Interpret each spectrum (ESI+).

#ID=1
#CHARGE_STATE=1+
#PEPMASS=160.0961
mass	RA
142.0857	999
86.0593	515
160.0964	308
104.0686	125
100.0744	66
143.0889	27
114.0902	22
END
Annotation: Ion C7H14NO3+, likely [M+H]+ of C7H13NO3; structure open. Confidence 0.94. Observed at 107 s.
Structure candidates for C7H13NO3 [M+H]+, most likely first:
  3-(propanoylamino)butanoic acid, CCC(=O)NC(C)CC(=O)O, p=9%
  2-methyl-3-(propanoylamino)propanoic acid, CCC(=O)NCC(C)C(=O)O, p=5%
  not listed, p=86%
Peaks:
  m/z 160.0964 C7H14NO3+ (precursor)
  m/z 142.0857 C7H12NO2+ (loss of H2O)
  m/z 100.0744 C5H10NO+ (loss of C2H4O2)
  m/z 86.0593 C4H8NO+ (loss of C3H6O2)

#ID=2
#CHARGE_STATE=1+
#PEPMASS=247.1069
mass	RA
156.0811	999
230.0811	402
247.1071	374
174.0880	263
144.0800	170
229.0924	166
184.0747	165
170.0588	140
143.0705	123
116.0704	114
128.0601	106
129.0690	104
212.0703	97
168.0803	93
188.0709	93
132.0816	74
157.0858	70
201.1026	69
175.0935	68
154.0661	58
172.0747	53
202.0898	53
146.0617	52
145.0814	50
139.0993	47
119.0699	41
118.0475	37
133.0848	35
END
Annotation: Ion C13H15N2O3+, likely [M+H]+ of C13H14N2O3; structure open. Confidence 0.90. Observed at 145 s.
Structure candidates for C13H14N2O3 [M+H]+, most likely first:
  O=C(O)C1Cc2c([nH]c3ccccc23)C(CO)N1, p=43%
  2-amino-5-(1H-indol-3-yl)-4-oxopentanoic acid, NC(CC(=O)Cc1c[nH]c2ccccc12)C(=O)O, p=4%
  not listed, p=53%
Peaks:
  m/z 247.1071 C13H15N2O3+ (precursor)
  m/z 230.0811 C13H12NO3+ (loss of NH3)
  m/z 212.0703 C13H10NO2+ (loss of H2O + NH3)
  m/z 201.1026 C12H13N2O+ (loss of CH2O2)
  m/z 188.0709 C11H10NO2+ (loss of C2H5NO)
  m/z 184.0747 C12H10NO+ (loss of CH5NO2)
  m/z 172.0747 C11H10NO+ (loss of C2H5NO2)
  m/z 170.0588 C11H8NO+ (loss of C2H7NO2)
  m/z 168.0803 C12H10N+ (loss of CH5NO3)
  m/z 156.0811 C11H10N+ (loss of C2H5NO3)
  m/z 144.0800 C10H10N+ (loss of C3H5NO3)
  m/z 143.0705 C7H11O3+ (loss of C6H4N2)
  m/z 129.0690 C10H9+ (loss of C3H6N2O3)
  m/z 119.0699 C5H11O3+ (loss of C8H4N2)
  m/z 116.0704 C5H10NO2+ (loss of C8H5NO)

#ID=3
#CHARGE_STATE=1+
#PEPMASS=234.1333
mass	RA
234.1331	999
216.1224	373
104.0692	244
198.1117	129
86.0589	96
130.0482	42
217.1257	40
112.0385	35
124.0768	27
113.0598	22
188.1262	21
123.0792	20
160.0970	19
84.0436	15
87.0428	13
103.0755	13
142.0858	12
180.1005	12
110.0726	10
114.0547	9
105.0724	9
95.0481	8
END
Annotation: Ion formula C10H20NO5+; adduct and structure open. Confidence 1.00. Observed at 138 s.
Peaks:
  m/z 234.1331 C10H20NO5+ (precursor)
  m/z 216.1224 C10H18NO4+ (loss of H2O)
  m/z 198.1117 C10H16NO3+ (loss of 2 H2O)
  m/z 160.0970 C7H14NO3+ (loss of C3H6O2)
  m/z 123.0792 C8H11O+ (loss of C2H9NO4)
  m/z 113.0598 C6H9O2+ (loss of C4H11NO3)
  m/z 112.0385 C5H6NO2+ (loss of C5H14O3)
  m/z 86.0589 C4H8NO+ (loss of C6H12O4)
  m/z 84.0436 C4H6NO+ (loss of C6H14O4)

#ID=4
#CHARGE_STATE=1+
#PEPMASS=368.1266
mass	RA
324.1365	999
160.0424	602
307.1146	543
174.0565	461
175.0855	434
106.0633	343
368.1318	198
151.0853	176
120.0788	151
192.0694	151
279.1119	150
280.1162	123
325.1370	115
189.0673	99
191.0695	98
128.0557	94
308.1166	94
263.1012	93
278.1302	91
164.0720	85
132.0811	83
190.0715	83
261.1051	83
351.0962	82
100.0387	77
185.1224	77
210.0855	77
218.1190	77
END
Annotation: Ion C16H22N3O5S+, likely [M+H]+ of C16H21N3O5S; structure open. Class: Carboxylic acids and derivatives. Confidence 0.93. Observed at 140 s.
Structure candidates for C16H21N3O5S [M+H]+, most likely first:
  CC1(C)SC(C(NC(=O)C(N)c2ccccc2)C(=O)O)NC1C(=O)O, p=51%
  not listed, p=49%
Peaks:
  m/z 324.1365 C15H22N3O3S+ (loss of CO2)
  m/z 307.1146 C14H17N3O5+•
  m/z 280.1162 C14H18NO5+ (loss of C2H4N2S)
  m/z 278.1302 C14H20N3OS+ (loss of C2H2O4)
  m/z 263.1012 C13H15N2O4+ (loss of C3H7NOS)
  m/z 261.1051 C14H17N2OS+ (loss of C2H5NO4)
  m/z 210.0855 C9H12N3O3+ (loss of C7H10O2S)
  m/z 192.0694 C7H14NO3S+ (loss of C9H8N2O2)
  m/z 191.0695 C11H11O3+ (loss of C5H11N3O2S)
  m/z 190.0715 C7H12NO5+ (loss of C9H10N2S)
  m/z 175.0855 C10H11N2O+ (loss of C6H11NO4S)
  m/z 160.0424 C6H10NO2S+
  m/z 151.0853 C8H11N2O+
  m/z 132.0811 C9H10N+
  m/z 100.0387 C4H6NO2+

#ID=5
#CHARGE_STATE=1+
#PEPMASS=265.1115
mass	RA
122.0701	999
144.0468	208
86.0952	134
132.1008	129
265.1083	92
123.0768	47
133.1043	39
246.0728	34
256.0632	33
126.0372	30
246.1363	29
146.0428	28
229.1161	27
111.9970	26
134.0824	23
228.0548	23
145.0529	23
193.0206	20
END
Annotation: Ion formula C12H17N4OS+; adduct and structure open. Class: Diazines. Confidence 0.99. Observed at 31 s.
Peaks:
  m/z 265.1083 C12H17N4OS+ (precursor)
  m/z 144.0468 C6H10NOS+ (loss of C6H7N3)
  m/z 122.0701 C6H8N3+ (loss of C6H9NOS)
  m/z 86.0952 C5H12N+ (loss of C7H5N3OS)

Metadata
Organism: Homo sapiens
Mass spectrometer: maXis impact HD
Run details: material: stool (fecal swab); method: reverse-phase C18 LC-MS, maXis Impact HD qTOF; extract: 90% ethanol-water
Study: American Gut Phase 1 - Metabolomics
Repository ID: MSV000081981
